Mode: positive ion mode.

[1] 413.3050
67.0542[34]
81.0697[31]
85.0645[81] (C5H9O+)
95.0489[31]
95.0852[46] (C7H11+)
107.0852[52] (C8H11+)
109.1009[47] (C8H13+)
113.0593[66] (C6H9O2+)
119.0852[91] (C9H11+)
121.1009[54]
133.1007[35]
145.1008[41] (C11H13+)
147.1164[57] (C11H15+)
157.1007[74] (C12H13+)
159.1164[67] (C12H15+)
161.1320[250] (C12H17+)
171.1163[33]
182.1170[63]
213.1630[39]
214.1067[123]
253.1943[286] (C19H25+)
254.1977[38]
269.1891[50] (C19H25O+)
271.2048[1000] (C19H27O+)
272.2084[123]
355.2619[56] (C24H35O2+ (loss of C3H6O))
395.2898[35]
413.3037[274] (precursor)
Call: Ion formula probably C27H41O3+. (p = 0.78). RT = 6.8 min

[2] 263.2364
57.0700[103] (C4H9+)
67.0542[289] (C5H7+)
69.0698[93] (C5H9+)
71.0854[68] (C5H11+)
81.0697[577] (C6H9+)
83.0853[110] (C6H11+)
93.0697[135] (C7H9+)
95.0853[583] (C7H11+)
97.1009[74] (C7H13+)
105.0696[77] (C8H9+)
107.0852[136] (C8H11+)
109.1009[414] (C8H13+)
119.0852[119] (C9H11+)
121.1008[198]
123.1165[217] (C9H15+)
133.1009[177] (C10H13+)
135.1165[140] (C10H15+)
137.1322[97] (C10H17+)
147.1164[151] (C11H15+)
149.1321[154] (C11H17+)
161.1320[143] (C12H17+)
163.1476[116] (C12H19+)
165.1634[102] (C12H21+ (loss of C6H10O))
175.1478[109] (C13H19+ (loss of C5H12O))
179.1788[65] (C13H23+ (loss of C5H8O))
189.1633[70] (C14H21+ (loss of C4H10O))
245.2257[542] (C18H29+ (loss of H2O))
263.2362[1000] (precursor)
Call: Ion formula C18H31O+; adduct and structure open. (p = 1.00). RT = 6.8 min

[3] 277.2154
55.0544[98] (C4H7+)
67.0542[199] (C5H7+)
69.0698[175] (C5H9+)
79.0540[223] (C6H7+)
81.0333[109] (C5H5O+)
81.0697[269] (C6H9+)
83.0853[98] (C6H11+)
91.0539[109] (C7H7+)
93.0696[456] (C7H9+)
95.0489[135] (C6H7O+)
95.0852[172] (C7H11+)
105.0696[162] (C8H9+)
107.0852[306] (C8H11+)
109.1009[105] (C8H13+)
119.0852[109] (C9H11+)
121.1008[177]
133.1008[128] (C10H13+)
135.1164[187] (C10H15+)
147.1164[151] (C11H15+)
149.1321[154] (C11H17+)
151.1113[161] (C10H15O+)
161.1320[177] (C12H17+)
163.1476[183] (C12H19+)
171.1162[76]
235.1685[70] (C15H23O2+ (loss of C3H6))
241.1943[80] (C18H25+ (loss of 2 H2O))
259.2048[79] (C18H27O+ (loss of H2O))
277.2153[1000] (precursor)
Call: Ion formula C18H29O2+; adduct and structure open. (p = 1.00). RT = 6.9 min

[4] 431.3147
67.0542[23]
85.0645[72] (C5H9O+)
95.0489[22]
95.0853[25]
107.0852[28]
109.1009[25]
113.0594[72] (C6H9O2+)
121.1008[39]
123.0802[18]
133.1008[20]
145.1008[20]
147.1164[31]
157.1007[46] (C12H13+)
159.1163[38]
161.1320[166] (C12H17+)
170.1168[18]
171.1166[19]
213.1632[19]
214.1068[66]
253.1944[222] (C19H25+)
254.1977[26]
271.2048[1000] (C19H27O+)
272.2083[126]
355.2618[81] (C24H35O2+ (loss of C3H8O2))
412.2832[46]
413.3037[294] (C27H41O3+ (loss of H2O))
414.3070[57]
431.3141[128] (precursor)
Call: Ion formula C27H43O4+; adduct and structure open. Likely class: Steroids and steroid derivatives. (p = 1.00). RT = 6.8 min

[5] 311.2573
55.0544[234] (C4H7+)
57.0701[197] (C4H9+)
67.0542[498] (C5H7+)
69.0698[399] (C5H9+)
71.0854[315] (C5H11+)
79.0540[153] (C6H7+)
81.0697[1000] (C6H9+)
83.0853[422] (C6H11+)
93.0697[293] (C7H9+)
95.0853[817] (C7H11+)
97.1010[342] (C7H13+)
99.0802[319] (C6H11O+)
107.0852[347] (C8H11+)
109.1010[427] (C8H13+)
119.0853[164] (C9H11+)
121.1008[275]
123.1165[261] (C9H15+)
125.0956[289] (C8H13O+)
133.1010[213] (C10H13+)
135.0802[164] (C9H11O+)
135.1166[201] (C10H15+)
137.1320[184] (C10H17+)
147.1164[214] (C11H15+)
149.1322[169] (C11H17+)
261.2203[284] (C18H29O+ (loss of CH6O2))
279.2310[736] (C18H31O2+ (loss of CH4O))
292.2260[468]
293.2094[575]
Call: Ion formula C19H35O3+; adduct and structure open. (p = 1.00). RT = 6.7 min

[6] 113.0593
53.0024[16]
58.0652[12]
67.0542[29] (C5H7+ (loss of CH2O2))
68.0495[27]
69.0334[675] (C4H5O+ (loss of C2H4O))
69.0698[31] (C5H9+ (loss of CO2))
70.0286[50]
70.0367[17]
70.0650[59]
71.0490[12]
72.0807[21]
79.0541[45]
86.0598[11]
95.0489[24]
95.0853[13]
96.0077[24]
96.0805[98]
97.0645[12]
113.0594[1000] (precursor)
Call: Ion formula C6H9O2+; adduct and structure open. Possibly formed in the source. (p = 1.00). RT = 6.7 min

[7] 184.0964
67.0542[20] (C5H7+)
72.0806[55] (C4H10N+)
79.0541[19] (C6H7+)
81.0697[55] (C6H9+)
83.0489[34] (C5H7O+)
93.0697[44] (C7H9+ (loss of C2H5NO3))
95.0854[21] (C7H11+ (loss of C2H3NO3))
97.0646[54] (C6H9O+ (loss of C3H5NO2))
111.0801[36] (C7H11O+ (loss of C2H3NO2))
113.1069[36]
121.0645[50] (C8H9O+ (loss of CH5NO2))
121.1009[39]
123.0438[22] (C7H7O2+ (loss of C2H7NO))
123.1162[20]
124.0752[31] (C7H10NO+ (loss of C2H4O2))
125.0232[21] (C6H5O3+ (loss of C3H9N))
125.0594[340] (C7H9O2+ (loss of C2H5NO))
139.0750[436] (C8H11O2+ (loss of CH3NO))
140.0788[20]
141.0542[19] (C7H9O3+ (loss of C2H5N))
142.0495[50] (C6H8NO3+ (loss of C3H6))
142.0860[49] (C7H12NO2+ (loss of C2H2O))
143.0835[20]
157.0856[60] (C8H13O3+ (loss of HCN))
166.0856[109] (C9H12NO2+ (loss of H2O))
167.0698[255] (C9H11O3+ (loss of NH3))
167.1059[22]
184.0963[1000] (precursor)
Call: Likely formula C9H13NO3 ([M+H]+, ion C9H14NO3+). (p = 0.90). RT = 6.8 min.
Candidates for C9H13NO3 [M+H]+, with the chance of each: 3-Aipta, CC(=O)C1=C(O)C(C(C)C)NC1=O 0.15 | other 0.85

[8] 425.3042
69.0698[207] (C5H9+)
71.0490[891] (C4H7O+)
71.0854[140] (C5H11+)
81.0697[365] (C6H9+)
83.0853[275] (C6H11+)
93.0696[155] (C7H9+)
95.0853[218] (C7H11+)
107.0853[286] (C8H11+)
109.1009[123] (C8H13+)
121.1009[124]
123.1164[176] (C9H15+)
173.0956[219] (C12H13O+)
177.1634[102] (C13H21+)
197.1318[125] (C15H17+)
209.1319[135] (C16H17+)
214.1071[159]
215.1424[115] (C15H19O+)
223.1474[111] (C17H19+)
227.1423[104] (C16H19O+)
243.1374[139] (C16H19O2+)
245.1531[117] (C16H21O2+)
267.1736[321] (C19H23O+)
269.1890[127] (C19H25O+)
285.1841[169] (C19H25O2+)
322.3094[195]
389.2833[111] (C28H37O+ (loss of 2 H2O))
407.2952[195]
425.3060[1000] (precursor)
Call: Ion formula C28H41O3+; adduct and structure open. (p = 0.93). RT = 6.8 min

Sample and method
Species: Alternaria
MS platform: Q Exactive
Run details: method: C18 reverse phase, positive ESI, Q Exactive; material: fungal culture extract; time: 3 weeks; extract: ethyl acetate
Data set: Chemical and Genetic Fungal Diversity
Accession: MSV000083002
